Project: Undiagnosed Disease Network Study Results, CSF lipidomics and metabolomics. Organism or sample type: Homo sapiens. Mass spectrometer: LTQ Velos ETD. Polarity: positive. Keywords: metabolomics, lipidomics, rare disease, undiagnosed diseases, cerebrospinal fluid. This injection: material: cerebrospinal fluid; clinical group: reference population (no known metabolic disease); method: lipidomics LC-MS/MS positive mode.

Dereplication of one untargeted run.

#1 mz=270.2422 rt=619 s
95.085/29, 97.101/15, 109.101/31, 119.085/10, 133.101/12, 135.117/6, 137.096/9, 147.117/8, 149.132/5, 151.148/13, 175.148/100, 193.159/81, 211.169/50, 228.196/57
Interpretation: Ion formula C16H32NO2+; adduct and structure open.
Peak formulas, by exact mass: 228.196: C13H26NO2+ (C3H6 lost); 211.169: C13H23O2+ (C3H9N lost); 193.159: C13H21O+ (C3H11NO lost); 175.148: C13H19+ (C3H13NO2 lost); 151.148: C11H19+; 147.117: C11H15+; 137.096: C9H13O+; 135.117: C10H15+; 133.101: C10H13+; 119.085: C9H11+; 109.101: C8H13+; 97.101: C7H13+; 95.085: C7H11+

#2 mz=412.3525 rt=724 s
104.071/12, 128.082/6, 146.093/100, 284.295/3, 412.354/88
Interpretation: Ion C23H46N3O3+, likely [M+H]+ of C23H45N3O3; structure open.
Ranked candidates for C23H45N3O3 [M+H]+: CCCCCCCCCCCCCCCCCC(=O)NC(=N)N(C)CC(=O)OC (in silico) (13%); CCCCCCCCCCCCCCCCCC(=O)N(CCCC(=O)O)C(=N)N (in silico) (3%); something else (84%)
Peak formulas, by exact mass: 412.354: C23H46N3O3+ (precursor); 146.093: C5H12N3O2+; 128.082: C5H10N3O+; 104.071: C4H10NO2+

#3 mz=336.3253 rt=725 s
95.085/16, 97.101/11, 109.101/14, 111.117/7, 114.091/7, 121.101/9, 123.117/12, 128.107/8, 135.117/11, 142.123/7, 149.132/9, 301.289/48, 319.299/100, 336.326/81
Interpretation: Ion formula C22H42NO+; adduct and structure open.
Peak formulas, by exact mass: 336.326: C22H42NO+ (precursor); 319.299: C22H39O+ (NH3 lost); 301.289: C22H37+ (H2O + NH3 lost); 149.132: C11H17+; 142.123: C8H16NO+; 135.117: C10H15+; 128.107: C7H14NO+; 123.117: C9H15+; 121.101: C9H13+; 114.091: C6H12NO+; 111.117: C8H15+; 109.101: C8H13+; 97.101: C7H13+; 95.085: C7H11+

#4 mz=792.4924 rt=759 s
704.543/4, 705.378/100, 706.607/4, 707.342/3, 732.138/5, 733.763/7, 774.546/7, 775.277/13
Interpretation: Not annotated.

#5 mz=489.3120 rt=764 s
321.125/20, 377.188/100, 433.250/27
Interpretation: Ion C29H46O4P+, likely [M+H]+ of C29H45O4P; structure open.
Ranked candidates for C29H45O4P [M+H]+: bis(2,4-ditert-butylphenyl) methyl phosphate, COP(=O)(Oc1ccc(C(C)(C)C)cc1C(C)(C)C)Oc1ccc(C(C)(C)C)cc1C(C)(C)C (37%); something else (63%)
Peak formulas, by exact mass: 433.250: C25H38O4P+ (C4H8 lost); 377.188: C21H30O4P+; 321.125: C17H22O4P+

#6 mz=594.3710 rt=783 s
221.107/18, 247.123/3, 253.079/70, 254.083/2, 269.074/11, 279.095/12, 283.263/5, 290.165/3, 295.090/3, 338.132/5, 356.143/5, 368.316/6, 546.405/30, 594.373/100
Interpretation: Unassigned.

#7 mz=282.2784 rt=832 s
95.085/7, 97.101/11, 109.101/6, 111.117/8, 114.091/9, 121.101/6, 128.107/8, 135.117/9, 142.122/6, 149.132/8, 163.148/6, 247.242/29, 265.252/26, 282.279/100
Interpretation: C18H35NO, seen as [M+H]+: FA 18:1 amide. The chain is known only by its carbons and double bonds.
Peak formulas, by exact mass: 282.279: C18H36NO+ (precursor); 265.252: C18H33O+ (NH3 lost); 247.242: C18H31+ (H2O + NH3 lost); 149.132: C11H17+; 142.122: C8H16NO+; 135.117: C10H15+; 128.107: C7H14NO+; 121.101: C9H13+; 114.091: C6H12NO+; 111.117: C8H15+; 109.101: C8H13+; 97.101: C7H13+; 95.085: C7H11+

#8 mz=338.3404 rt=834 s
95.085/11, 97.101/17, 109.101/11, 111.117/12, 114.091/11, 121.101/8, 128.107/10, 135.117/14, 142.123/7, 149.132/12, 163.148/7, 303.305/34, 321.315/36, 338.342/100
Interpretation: [M+H]+ of FA 22:1 amide, C22H43NO; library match, given at the level the spectrum supports. Double-bond position and branching are not determined.
Peak formulas, by exact mass: 338.342: C22H44NO+ (precursor); 321.315: C22H41O+ (NH3 lost); 303.305: C22H39+ (H2O + NH3 lost); 163.148: C12H19+; 149.132: C11H17+; 142.123: C8H16NO+; 135.117: C10H15+; 128.107: C7H14NO+; 121.101: C9H13+; 114.091: C6H12NO+; 111.117: C8H15+; 109.101: C8H13+; 97.101: C7H13+
